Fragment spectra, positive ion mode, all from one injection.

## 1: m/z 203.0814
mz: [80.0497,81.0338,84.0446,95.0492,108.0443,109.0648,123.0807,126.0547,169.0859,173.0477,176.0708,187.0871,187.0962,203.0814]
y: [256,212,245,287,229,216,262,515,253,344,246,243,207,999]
annotation: ["C5H6N+","C5H5O+","C4H6NO+","C6H7O+","C6H6NO+","C7H9O+",null,"C6H8NO2+",null,"C10H7NO2+•","C10H10NO2+",null,null,"precursor"]
Ion formula probably C11H11N2O2+. RT = 38 s

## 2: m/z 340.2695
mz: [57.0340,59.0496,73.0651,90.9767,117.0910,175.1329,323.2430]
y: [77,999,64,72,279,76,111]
annotation: ["C3H5O+","C3H7O+","C4H9O+",null,"C6H13O2+","C9H19O3+","C16H35O6+"]
Ion C16H38NO6+, likely [M+NH4]+ of C16H34O6; structure open. Class: Organooxygen compounds. RT = 201 s.
Chance of each structure for C16H34O6 [M+NH4]+: 0.10 COCC(C)OCC(C)OCC(C)OCC(C)OCC(C)O; 0.10 COC(C)COC(C)COC(C)COC(C)COC(C)CO; 0.80 none of these

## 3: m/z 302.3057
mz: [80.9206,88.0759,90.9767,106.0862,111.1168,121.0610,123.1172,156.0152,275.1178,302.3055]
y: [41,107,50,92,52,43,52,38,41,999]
annotation: [null,"C4H10NO+",null,"C4H12NO2+","C8H15+",null,"C9H15+",null,null,"precursor"]
Ion formula C18H40NO2+; adduct and structure open. RT = 282 s.
Chance of each structure for C18H36O2 [M+NH4]+: 0.30 stearic acid, CCCCCCCCCCCCCCCCCC(=O)O; 0.70 none of these

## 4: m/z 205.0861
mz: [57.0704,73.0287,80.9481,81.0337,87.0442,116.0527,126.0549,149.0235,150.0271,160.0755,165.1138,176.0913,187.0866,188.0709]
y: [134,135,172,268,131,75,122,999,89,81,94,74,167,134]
annotation: ["C4H9+","C3H5O2+",null,"C5H5O+","C4H7O2+",null,null,"C8H5O3+",null,null,null,null,null,null]
Ion formula C12H13O3+; adduct and structure open. RT = 338 s.
Chance of each structure for C12H14O4 [M+H-H2O]+: 0.25 Diethyl phthalate, CCOC(=O)c1ccccc1C(=O)OCC; 0.07 Monobutyl phthalate, CCCCOC(=O)c1ccccc1C(=O)O; 0.68 none of these

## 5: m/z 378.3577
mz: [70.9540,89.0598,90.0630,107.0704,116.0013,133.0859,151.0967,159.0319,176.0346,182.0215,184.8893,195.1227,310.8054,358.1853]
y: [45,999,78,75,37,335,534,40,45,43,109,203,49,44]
annotation: [null,null,null,"C4H11O3+",null,null,"C6H15O4+",null,null,null,null,null,null,null]
Ion C21H48NO4+, likely [M+NH4]+ of C21H44O4; structure open. Class: Organooxygen compounds. RT = 365 s.
Chance of each structure for C21H44O4 [M+NH4]+: 0.48 2-[2-(2-pentadecoxyethoxy)ethoxy]ethanol, CCCCCCCCCCCCCCCOCCOCCOCCO; 0.52 none of these

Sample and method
Acquired on: Q Exactive
Run type: blank
Method: solvent blank
